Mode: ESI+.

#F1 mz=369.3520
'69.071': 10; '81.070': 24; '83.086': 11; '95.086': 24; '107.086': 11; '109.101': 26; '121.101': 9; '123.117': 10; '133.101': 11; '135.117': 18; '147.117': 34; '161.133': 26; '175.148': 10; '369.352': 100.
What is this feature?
The ion is C27H45+. Class: Steroids and steroid derivatives. Eluted at 464 s.
Fragment ions: 69.071: C5H9+ | 81.070: C6H9+ | 83.086: C6H11+ | 95.086: C7H11+ | 107.086: C8H11+ | 109.101: C8H13+ | 121.101: C9H13+ | 123.117: C9H15+ | 133.101: C10H13+ | 135.117: C10H15+ | 147.117: C11H15+ | 161.133: C12H17+ | 175.148: C13H19+ | 369.352: C27H45+ precursor

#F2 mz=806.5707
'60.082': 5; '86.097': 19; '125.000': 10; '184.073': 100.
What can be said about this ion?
phosphatidylcholine; PC 38:6; C46H80NO8P; [M+H]+. Sum composition; the individual chains are not resolved. Eluted at 464 s.
Fragment ions: 60.082: C3H10N+ | 86.097: C5H12N+ | 125.000: C2H6O4P+ | 184.073: C5H15NO4P+

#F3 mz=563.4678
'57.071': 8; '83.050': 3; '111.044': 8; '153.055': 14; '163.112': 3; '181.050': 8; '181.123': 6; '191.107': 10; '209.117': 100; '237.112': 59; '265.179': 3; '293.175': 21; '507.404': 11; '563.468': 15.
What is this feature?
C35H63O5+; most likely C35H62O5 as [M+H]+. No structure assigned. Eluted at 474 s.
Fragment ions: 57.071: C4H9+ | 111.044: C6H7O2+ | 153.055: C8H9O3+ | 181.050: C9H9O4+ | 181.123: C11H17O2+ | 191.107: C12H15O2+ | 209.117: C12H17O3+ | 237.112: C13H17O4+ | 293.175: C17H25O4+ | 507.404: C31H55O5+ (loss of C4H8) | 563.468: C35H63O5+ precursor

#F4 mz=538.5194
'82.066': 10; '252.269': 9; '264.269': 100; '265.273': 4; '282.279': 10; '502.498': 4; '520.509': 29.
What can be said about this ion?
Cer 18:1;O2/16:0, C34H67NO3, [M+H]+; ceramide by its class-specific fragments. Eluted at 477 s.
Fragment ions: 82.066: C5H8N+ | 252.269: C17H34N+ | 264.269: C18H34N+ | 282.279: C18H36NO+ | 520.509: C34H66NO2+ (loss of H2O)

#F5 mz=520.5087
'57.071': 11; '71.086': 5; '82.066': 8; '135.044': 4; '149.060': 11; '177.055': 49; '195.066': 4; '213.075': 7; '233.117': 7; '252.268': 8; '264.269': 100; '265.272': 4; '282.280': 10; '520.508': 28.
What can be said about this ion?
The ion is C34H66NO2+. Class: Sphingolipids. Possibly an in-source product of F4. Eluted at 479 s.
Fragment ions: 57.071: C4H9+ | 71.086: C5H11+ | 82.066: C5H8N+ | 252.268: C17H34N+ | 264.269: C18H34N+ | 282.280: C18H36NO+ | 520.508: C34H66NO2+ precursor

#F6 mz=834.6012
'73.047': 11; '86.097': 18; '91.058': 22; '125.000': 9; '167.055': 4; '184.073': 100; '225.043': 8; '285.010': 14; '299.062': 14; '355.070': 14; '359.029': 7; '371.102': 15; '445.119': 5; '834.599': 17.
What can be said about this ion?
Lipid: PC 40:6 (C48H84NO8P, [M+H]+). Only the total of carbons and double bonds is known. Eluted at 484 s.
Fragment ions: 86.097: C5H12N+ | 125.000: C2H6O4P+ | 184.073: C5H15NO4P+ | 834.599: C48H85NO8P+ precursor

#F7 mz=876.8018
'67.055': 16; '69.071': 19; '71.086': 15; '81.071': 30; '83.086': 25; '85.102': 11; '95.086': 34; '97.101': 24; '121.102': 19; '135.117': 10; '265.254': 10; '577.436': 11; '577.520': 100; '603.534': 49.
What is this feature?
[M+NH4]+ of TG 52:2, C55H102O6 (rule-based lipid annotation). Eluted at 486 s.
Fragment ions: 67.055: C5H7+ | 69.071: C5H9+ | 71.086: C5H11+ | 81.071: C6H9+ | 83.086: C6H11+ | 85.102: C6H13+ | 95.086: C7H11+ | 97.101: C7H13+ | 121.102: C9H13+ | 135.117: C10H15+ | 265.254: C18H33O+ | 577.520: C37H69O4+ | 603.534: C39H71O4+

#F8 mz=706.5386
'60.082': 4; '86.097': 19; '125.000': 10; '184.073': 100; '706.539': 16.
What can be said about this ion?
Fragments are those of a phosphatidylcholine. Mass fits PC 30:0, C38H76NO8P, as [M+H]+. Sum composition; the individual chains are not resolved. Eluted at 486 s.
Fragment ions: 60.082: C3H10N+ | 86.097: C5H12N+ | 125.000: C2H6O4P+ | 184.073: C5H15NO4P+ | 706.539: C38H77NO8P+ precursor

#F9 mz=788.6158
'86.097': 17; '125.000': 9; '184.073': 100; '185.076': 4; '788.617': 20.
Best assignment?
Fragments are those of a phosphatidylcholine. Mass fits PC 36:1, C44H86NO8P, as [M+H]+. Eluted at 491 s.
Fragment ions: 86.097: C5H12N+ | 125.000: C2H6O4P+ | 184.073: C5H15NO4P+ | 788.617: C44H87NO8P+ precursor

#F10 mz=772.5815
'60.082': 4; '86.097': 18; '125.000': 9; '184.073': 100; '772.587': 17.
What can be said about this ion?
The ion is C43H83NO8P+. Class: Glycerophospholipids. Eluted at 498 s.
Fragment ions: 86.097: C5H12N+ | 125.000: C2H6O4P+ | 184.073: C5H15NO4P+ | 772.587: C43H83NO8P+ precursor

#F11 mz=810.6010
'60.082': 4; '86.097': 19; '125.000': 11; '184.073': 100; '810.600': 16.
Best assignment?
Fragments are those of a phosphatidylcholine. Mass fits PC 38:4, C46H84NO8P, as [M+H]+. Only the total of carbons and double bonds is known. Eluted at 499 s.
Fragment ions: 60.082: C3H10N+ | 86.097: C5H12N+ | 125.000: C2H6O4P+ | 184.073: C5H15NO4P+ | 810.600: C46H85NO8P+ precursor

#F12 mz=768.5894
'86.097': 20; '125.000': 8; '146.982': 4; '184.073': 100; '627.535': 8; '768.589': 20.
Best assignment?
The ion is C44H83NO7P+. Class: Glycerophospholipids. Eluted at 503 s.
Fragment ions: 86.097: C5H12N+ | 125.000: C2H6O4P+ | 184.073: C5H15NO4P+ | 627.535: C41H71O4+ | 768.589: C44H83NO7P+ precursor

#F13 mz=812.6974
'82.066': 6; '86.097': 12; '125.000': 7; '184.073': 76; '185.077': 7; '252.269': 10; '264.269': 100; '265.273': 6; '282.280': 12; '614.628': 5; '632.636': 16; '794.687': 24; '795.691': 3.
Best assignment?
HexCer 18:1;O2/24:0, C48H93NO8, [M+H]+; hexosylceramide by its class-specific fragments. Double-bond positions are not determined. Eluted at 504 s.
Fragment ions: 82.066: C5H8N+ | 252.269: C17H34N+ | 264.269: C18H34N+ | 282.280: C18H36NO+ | 614.628: C42H80NO+ | 632.636: C42H82NO2+ | 794.687: C48H92NO7+ (loss of H2O)

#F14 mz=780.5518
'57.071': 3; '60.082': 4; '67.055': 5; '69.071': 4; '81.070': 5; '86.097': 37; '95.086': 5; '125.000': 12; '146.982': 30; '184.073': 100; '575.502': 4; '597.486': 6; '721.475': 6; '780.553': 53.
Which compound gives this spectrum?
The ion is C42H80NNaO8P+. This ion alone may not settle the call. Eluted at 506 s.
Fragment ions: 60.082: C3H10N+ | 67.055: C5H7+ | 69.071: C5H9+ | 81.070: C6H9+ | 86.097: C5H12N+ | 95.086: C7H11+ | 146.982: C2H5NaO4P+ | 721.475: C39H71NaO8P+ (loss of C3H9N) | 780.553: C42H80NNaO8P+ precursor

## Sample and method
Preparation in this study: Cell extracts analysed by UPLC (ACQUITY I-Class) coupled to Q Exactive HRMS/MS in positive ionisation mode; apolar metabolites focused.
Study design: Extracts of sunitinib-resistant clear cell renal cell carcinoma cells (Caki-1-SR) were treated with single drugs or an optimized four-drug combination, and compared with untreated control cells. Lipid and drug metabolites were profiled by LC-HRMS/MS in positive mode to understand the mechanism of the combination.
Sample: run type: pooled QC; method: positive mode LC-MS, Q Exactive
Study: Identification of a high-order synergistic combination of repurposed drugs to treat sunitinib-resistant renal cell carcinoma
Tags: cancer cells
